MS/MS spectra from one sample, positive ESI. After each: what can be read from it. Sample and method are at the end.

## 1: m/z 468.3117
high, above 20% of base peak: 98.9840 [H4O4P+]; 126.0570 [C6H8NO2+]; 149.0974 [C10H13O+]; 155.0065; 159.1192 [C12H15+]; 175.1095; 190.0728; 249.1891; 327.2907 [C20H39O3+ (C2H8NO4P lost)]; 328.2936
mid, 5-20%: 133.1033 [C10H13+]; 146.0616 [C9H8NO+]; 162.1389; 172.0583; 192.0660 [C10H10NO3+]; 234.1579; 253.2527 [C17H33O+]; 296.2917
LPE 17:0, C22H46NO7P, [M+H]+; lysophosphatidylethanolamine by its class-specific fragments. The spectrum gives chain length, not branching or attachment site. Eluted at 573 s.

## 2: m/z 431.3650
high, above 20% of base peak: 136.1133 [C9H14N+]; 148.1121 [C10H14N+]; 302.2851 [C21H36N+ (C6H11NO2 lost)]; 368.3334 [C26H42N+ (CH5NO2 lost)]; 370.3486 [C26H44N+ (CH3NO2 lost)]; 371.3519; 387.3772 [C26H47N2+ (CO2 lost)]; 414.3372 [C27H44NO2+ (NH3 lost)]; 415.3393; 431.3636 [precursor]
mid, 5-20%: 134.0978 [C9H12N+]; 146.0996; 147.1151 [C6H15N2O2+]; 180.1032 [C10H14NO2+]; 192.1041 [C11H14NO2+]; 304.2991 [C21H38N+ (C6H9NO2 lost)]; 305.2998 [C20H37N2+ (C7H10O2 lost)]; 388.3796
The ion is C27H47N2O2+. Eluted at 575 s.

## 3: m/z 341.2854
high, above 20% of base peak: 105.0702 [C8H9+]; 109.1014 [C8H13+]; 119.0851 [C9H11+]; 131.0868 [C10H11+]; 133.1014 [C10H13+]; 149.1327 [C11H17+ (C13H20O lost)]; 159.1175 [C12H15+ (C12H22O lost)]; 161.1322 [C12H17+ (C12H20O lost)]; 187.1481 [C14H19+ (C10H18O lost)]; 201.1648 [C15H21+ (C9H16O lost)]; 213.1626 [C16H21+ (C8H16O lost)]; 215.1808 [C16H23+ (C8H14O lost)]; 227.1787 [C17H23+ (C7H14O lost)]; 229.1945 [C17H25+ (C7H12O lost)]; 241.1989 [C18H25+ (C6H12O lost)]; 323.2730 [C24H35+ (H2O lost)]; 324.2752; 341.2823 [precursor]
The ion is C24H37O+. Likely class: Steroids and steroid derivatives. Eluted at 583 s.

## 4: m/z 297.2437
high, above 20% of base peak: 91.0555 [C7H7+]; 95.0862 [C7H11+]; 107.0867 [C8H11+ (C10H22O3 lost)]; 109.1020 [C8H13+ (C10H20O3 lost)]; 121.1017 [C9H13+ (C9H20O3 lost)]; 129.0688 [C10H9+ (C8H24O3 lost)]; 135.1181 [C10H15+ (C8H18O3 lost)]; 137.1341 [C10H17+ (C8H16O3 lost)]; 139.1121 [C9H15O+ (C9H18O2 lost)]; 145.1003 [C11H13+ (C7H20O3 lost)]; 147.1165 [C11H15+ (C7H18O3 lost)]; 149.1318 [C11H17+ (C7H16O3 lost)]; 167.1444 [C11H19O+ (C7H14O2 lost)]; 251.2372 [C17H31O+ (CH2O2 lost)]; 279.2338 [C18H31O2+ (H2O lost)]
mid, 5-20%: 150.1345; 177.1628 [C13H21+ (C5H12O3 lost)]; 261.2221 [C18H29O+ (2 H2O lost)]
The ion is C18H33O3+. Eluted at 605 s.

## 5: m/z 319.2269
high, above 20% of base peak: 95.0878 [C7H11+]; 105.0699 [C8H9+]; 109.1009; 119.0852; 133.1043; 135.1167; 141.0693; 145.1011; 149.1301; 155.1144; 159.1181 [C12H15+ (C6H17NaO3 lost)]; 166.0830; 175.1511; 187.1495; 189.1638; 243.2111; 285.2575; 319.2255 [precursor]
The ion is C18H32NaO3+. This ion alone may not settle the call. Eluted at 606 s.

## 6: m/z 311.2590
high, above 20% of base peak: 93.0702 [C7H9+]; 95.0860 [C7H11+]; 107.0884; 109.1016 [C8H13+]; 121.1032 [C9H13+ (C10H22O3 lost)]; 123.1171 [C9H15+ (C10H20O3 lost)]; 135.1159 [C10H15+ (C9H20O3 lost)]; 292.2650
mid, 5-20%: 91.0540 [C7H7+]; 94.0766; 96.0905; 105.0700 [C8H9+]; 110.1077; 149.1326 [C11H17+ (C8H18O3 lost)]; 168.8688; 251.2349; 264.2722; 293.2731
The ion is C19H35O3+. Likely class: Fatty Acyls. Eluted at 613 s.

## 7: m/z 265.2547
high, above 20% of base peak: 93.0712 [C7H9+ (C11H24O lost)]; 95.0879; 97.0651 [C6H9O+ (C12H24 lost)]; 107.0860 [C8H11+ (C10H22O lost)]; 109.1014 [C8H13+ (C10H20O lost)]; 111.0810 [C7H11O+ (C11H22 lost)]; 113.0962 [C7H13O+ (C11H20 lost)]; 121.1017 [C9H13+ (C9H20O lost)]; 135.1178 [C10H15+ (C8H18O lost)]; 149.1338 [C11H17+ (C7H16O lost)]; 163.1494 [C12H19+ (C6H14O lost)]; 177.1622; 247.2434 [C18H31+ (H2O lost)]; 265.2536 [precursor]
mid, 5-20%: 105.0696 [C8H9+ (C10H24O lost)]; 123.1166 [C9H15+ (C9H18O lost)]; 136.1198; 181.1610 [C12H21O+ (C6H12 lost)]
The ion is C18H33O+. Eluted at 616 s.

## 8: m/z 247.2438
high, above 20% of base peak: 91.0545 [C7H7+ (C11H24 lost)]; 93.0698 [C7H9+ (C11H22 lost)]; 105.0721 [C8H9+ (C10H22 lost)]; 107.0867 [C8H11+ (C10H20 lost)]; 108.0898; 109.1027 [C8H13+ (C10H18 lost)]; 121.1027 [C9H13+ (C9H18 lost)]; 135.1186 [C10H15+ (C8H16 lost)]; 147.1176 [C11H15+ (C7H16 lost)]; 149.1317 [C11H17+ (C7H14 lost)]; 163.1493 [C12H19+ (C6H12 lost)]; 177.1660 [C13H21+ (C5H10 lost)]; 191.1801 [C14H23+ (C4H8 lost)]; 247.2449 [precursor]
mid, 5-20%: 95.0892; 106.0859; 124.0868; 164.1547
The ion is C18H31+. Eluted at 618 s.

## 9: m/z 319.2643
high, above 20% of base peak: 95.0487 [C6H7O+]; 113.0600 [C6H9O2+]; 133.1010 [C10H13+ (C11H22O2 lost)]
mid, 5-20%: 91.0536 [C7H7+]; 105.0705 [C8H9+]; 109.1006 [C8H13+]; 117.0713 [C9H9+]; 129.0705 [C10H9+ (C11H26O2 lost)]; 131.0851 [C10H11+ (C11H24O2 lost)]; 139.0760 [C8H11O2+ (C13H24 lost)]; 145.1018 [C11H13+ (C10H22O2 lost)]; 147.1167 [C11H15+ (C10H20O2 lost)]; 149.1341 [C11H17+ (C10H18O2 lost)]; 159.1172 [C12H15+ (C9H20O2 lost)]; 161.1346 [C12H17+ (C9H18O2 lost)]; 185.1317; 243.2114 [C18H27+ (C3H8O2 lost)]; 245.2251 [C18H29+ (C3H6O2 lost)]
The ion is C21H35O2+. Eluted at 628 s.

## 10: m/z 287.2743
high, above 20% of base peak: 91.0534 [C7H7+ (C14H28 lost)]; 92.0580; 93.0698 [C7H9+ (C14H26 lost)]; 95.0875 [C7H11+ (C14H24 lost)]; 105.0701 [C8H9+ (C13H26 lost)]; 107.0875 [C8H11+ (C13H24 lost)]; 119.0847 [C9H11+ (C12H24 lost)]; 121.1007 [C9H13+ (C12H22 lost)]; 133.1015 [C10H13+ (C11H22 lost)]; 134.1063; 135.1189 [C10H15+ (C11H20 lost)]; 147.1173 [C11H15+ (C10H20 lost)]; 149.1327 [C11H17+ (C10H18 lost)]; 161.1346 [C12H17+ (C9H18 lost)]; 175.1484 [C13H19+ (C8H16 lost)]; 198.1159; 205.1995; 287.2742 [precursor]
The ion is C21H35+. Eluted at 630 s.

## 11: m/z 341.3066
high, above 20% of base peak: 91.0552 [C7H7+]; 93.0701 [C7H9+]; 95.0859 [C7H11+]; 105.0699 [C8H9+]; 107.0859 [C8H11+]; 109.1018 [C8H13+]; 119.0861 [C9H11+]; 121.1017 [C9H13+]; 123.1179 [C9H15+]; 133.1016 [C10H13+]; 135.1171 [C10H15+]; 147.1172 [C11H15+ (C10H26O3 lost)]; 149.1330 [C11H17+ (C10H24O3 lost)]; 161.1332 [C12H17+ (C9H24O3 lost)]; 175.1485 [C13H19+ (C8H22O3 lost)]; 205.1948
mid, 5-20%: 189.1637; 287.2740 [C21H35+ (3 H2O lost)]
The ion is C21H41O3+. Eluted at 630 s.

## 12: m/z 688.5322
high, above 20% of base peak: 688.5320 [precursor]
mid, 5-20%: 670.5192 [C38H73NO6P+ (H2O lost)]
low, below 5%: 299.2614 [C18H35O3+]; 321.2428 [C20H33O3+]; 337.2064; 349.2364 [C21H33O4+]; 350.2725 [C21H36NO3+]; 351.2448; 360.2741; 363.2875 [C23H39O3+]; 371.1899; 389.2732; 392.2250 [C18H35NO6P+]; 652.5012; 671.5215; 672.5316; 685.5432; 686.3359
Formula only (level 4): C38H74NO7P, [M+H]+. Eluted at 635 s.

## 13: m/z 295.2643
high, above 20% of base peak: 95.0496 [C6H7O+]; 113.0604 [C6H9O2+ (C13H26 lost)]
mid, 5-20%: 91.0529 [C7H7+]; 94.1168; 114.0634; 117.9726; 119.0854 [C9H11+ (C10H24O2 lost)]; 121.0976; 128.0789; 135.1211; 149.1357; 151.1075; 277.2499; 295.2643 [precursor]
low, below 5%: 95.0883; 96.0410; 111.1168 [C8H15+ (C11H20O2 lost)]; 115.0620
The ion is C19H35O2+. Eluted at 653 s.
Possible structures for C19H34O2 [M+H]+ (probability): tridecan-7-yl hexa-2,4-dienoate, CC=CC=CC(=O)OC(CCCCCC)CCCCCC, p=6%; tridecyl (2E,4E)-hexa-2,4-dienoate, CC=CC=CC(=O)OCCCCCCCCCCCCC, p=6%; not listed, p=88%

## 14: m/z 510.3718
high, above 20% of base peak: 135.1170 [C10H15+]; 142.0263 [C2H9NO4P+]; 147.1169 [C11H15+]; 149.1310; 161.1346 [C12H17+]; 175.1476 [C13H19+]; 215.1793 [C16H23+]; 259.2384; 369.3512 [C27H45+ (C2H8NO4P lost)]; 370.3556
mid, 5-20%: 109.1008 [C8H13+]; 137.1335 [C10H17+]; 203.1819 [C15H23+]; 229.1930; 243.2092 [C18H27+]; 257.2234; 273.2564 [C20H33+]; 287.2709
[M+H]+ of C29H52NO4P; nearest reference CC(C)CCCC(C)C1CCC2C3CC=C4CC(OP(=O)(O)OCCN)CCC4(C)C3CCC12C, or a close isomer. Eluted at 665 s.

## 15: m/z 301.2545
high, above 20% of base peak: 91.0542 [C7H7+]; 93.0718 [C7H9+]; 95.0504 [C6H7O+]; 105.0694 [C8H9+ (C13H24O lost)]; 107.0501 [C7H7O+ (C14H26 lost)]; 107.0858 [C8H11+ (C13H22O lost)]; 109.1025 [C8H13+ (C13H20O lost)]; 115.0572; 117.0716 [C9H9+ (C12H24O lost)]; 119.0863 [C9H11+ (C12H22O lost)]; 131.0853 [C10H11+ (C11H22O lost)]; 132.0929; 145.1020 [C11H13+ (C10H20O lost)]; 161.1325 [C12H17+ (C9H16O lost)]; 171.1145; 173.1312 [C13H17+ (C8H16O lost)]; 184.1229; 185.1283
The ion is C21H33O+. Eluted at 691 s.
Possible structures for C21H32O [M+H]+ (probability): 2-[(1E,8Z,11Z)-heptadeca-1,8,11-trienyl]furan, CCCCCC=CCC=CCCCCCC=Cc1ccco1, p=10%; not listed, p=90%

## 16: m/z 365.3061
high, above 20% of base peak: 91.0541 [C7H7+]; 93.0700 [C7H9+]; 95.0854 [C7H11+]; 105.0705 [C8H9+]; 107.0859 [C8H11+]; 109.1016 [C8H13+]; 119.0847 [C9H11+]; 121.1012 [C9H13+]; 123.1170 [C9H15+]; 133.1018 [C10H13+]; 135.1170 [C10H15+]; 147.1171 [C11H15+]; 149.1331 [C11H17+]; 161.1317 [C12H17+]; 163.1479 [C12H19+]; 175.1488 [C13H19+ (C10H22O3 lost)]; 287.2717 [C21H35+ (C2H6O3 lost)]
mid, 5-20%: 137.1344 [C10H17+]
The ion is C23H41O3+. Eluted at 700 s.

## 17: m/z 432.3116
high, above 20% of base peak: 164.0709 [C9H10NO2+]; 180.0653 [C9H10NO3+]; 192.0649 [C10H10NO3+]; 210.0764 [C10H12NO4+]; 386.3084 [C25H40NO2+ (CH2O2 lost)]; 432.3124 [precursor]
mid, 5-20%: 134.0615 [C8H8NO+]; 166.0866 [C9H12NO2+]; 193.0700; 206.1214; 211.0809; 224.0948 [C11H14NO4+]; 232.0956 [C13H14NO3+]; 250.1115; 302.2811; 387.3147; 414.3041 [C26H40NO3+ (H2O lost)]; 415.3070
The ion is C26H42NO4+. Eluted at 703 s.

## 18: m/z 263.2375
high, above 20% of base peak: 91.0551 [C7H7+ (C11H24O lost)]; 93.0686 [C7H9+ (C11H22O lost)]; 95.0841 [C7H11+ (C11H20O lost)]; 96.0879; 97.0649 [C6H9O+ (C12H22 lost)]; 105.0694 [C8H9+ (C10H22O lost)]; 109.1007 [C8H13+ (C10H18O lost)]; 119.0869 [C9H11+ (C9H20O lost)]; 122.1099; 133.1025 [C10H13+ (C8H18O lost)]; 135.1183 [C10H15+ (C8H16O lost)]; 139.1134 [C9H15O+ (C9H16 lost)]; 147.1173 [C11H15+ (C7H16O lost)]; 149.1328 [C11H17+ (C7H14O lost)]; 161.1330 [C12H17+ (C6H14O lost)]; 163.1486 [C12H19+ (C6H12O lost)]; 245.2249 [C18H29+ (H2O lost)]; 263.2360 [precursor]
The ion is C18H31O+. Eluted at 707 s.

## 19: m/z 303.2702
high, above 20% of base peak: 91.0545 [C7H7+]; 93.0710 [C7H9+]; 95.0863 [C7H11+]; 105.0704 [C8H9+ (C13H26O lost)]; 107.0857 [C8H11+ (C13H24O lost)]; 109.1016 [C8H13+ (C13H22O lost)]; 117.0694 [C9H9+ (C12H26O lost)]; 119.0856 [C9H11+ (C12H24O lost)]; 121.1019 [C9H13+ (C12H22O lost)]; 131.0856 [C10H11+ (C11H24O lost)]; 133.1015 [C10H13+ (C11H22O lost)]; 135.1173 [C10H15+ (C11H20O lost)]; 137.0971 [C9H13O+ (C12H22 lost)]; 145.1021 [C11H13+ (C10H22O lost)]; 147.1175 [C11H15+ (C10H20O lost)]; 159.1165 [C12H15+ (C9H20O lost)]; 173.1329 [C13H17+ (C8H18O lost)]; 303.2695 [precursor]
The ion is C21H35O+. Eluted at 717 s.

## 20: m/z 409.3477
high, above 20% of base peak: 105.0702 [C8H9+]; 107.0858 [C8H11+]; 109.1017 [C8H13+]; 119.0865 [C9H11+]; 133.1009 [C10H13+]; 135.1161 [C10H15+]; 147.1163 [C11H15+]; 149.1339 [C11H17+]; 161.1312; 163.1475 [C12H19+]; 175.1485 [C13H19+]; 177.1635 [C13H21+]; 189.1660 [C14H21+]; 201.1642 [C15H21+]; 203.1812 [C15H23+]; 217.1961 [C16H25+ (C13H20O lost)]; 229.1949 [C17H25+ (C12H20O lost)]; 243.2101 [C18H27+ (C11H18O lost)]
The ion is C29H45O+. Eluted at 725 s.

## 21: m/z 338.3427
high, above 20% of base peak: 93.0710; 95.0856 [C7H11+]; 97.1015 [C7H13+]; 100.0753 [C5H10NO+]; 107.0860 [C8H11+]; 109.1009 [C8H13+]; 111.0811; 111.1168 [C8H15+]; 121.1009 [C9H13+]; 125.0959 [C8H13O+]; 135.1165 [C10H15+]; 139.1106 [C9H15O+ (C13H29N lost)]; 149.1322 [C11H17+ (C11H27NO lost)]; 163.1469; 296.3282; 303.3075 [C22H39+ (H2O + NH3 lost)]; 321.3139 [C22H41O+ (NH3 lost)]; 338.3411 [precursor]
Level 3: C22H43NO | [M+H]+ | FA 22:1 amide or isomer. Belongs to fatty acid amide. Eluted at 808 s.

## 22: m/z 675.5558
high, above 20% of base peak: 357.2787 [C24H37O2+]; 358.2808
mid, 5-20%: 135.1166 [C10H15+]; 147.1159 [C11H15+]; 149.1326 [C11H17+]; 175.1485 [C13H19+]; 193.1228 [C12H17O2+]; 215.1796 [C16H23+]; 221.1529 [C14H21O2+]; 247.1685 [C16H23O2+]; 247.2413 [C18H31+]; 261.1824; 265.2532 [C18H33O+]; 283.2633 [C18H35O2+]; 299.2582 [C18H35O3+]; 311.2739 [C23H35+]; 339.2687 [C24H35O+]; 340.2706
The ion is C42H75O6+. Likely class: Steroids and steroid derivatives. Eluted at 850 s.

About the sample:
Organisms in the study include: Homo sapiens, Rattus norvegicus
Mass spectrometer: maXis
Preparation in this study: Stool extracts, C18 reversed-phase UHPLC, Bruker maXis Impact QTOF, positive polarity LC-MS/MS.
Material: stool
Method: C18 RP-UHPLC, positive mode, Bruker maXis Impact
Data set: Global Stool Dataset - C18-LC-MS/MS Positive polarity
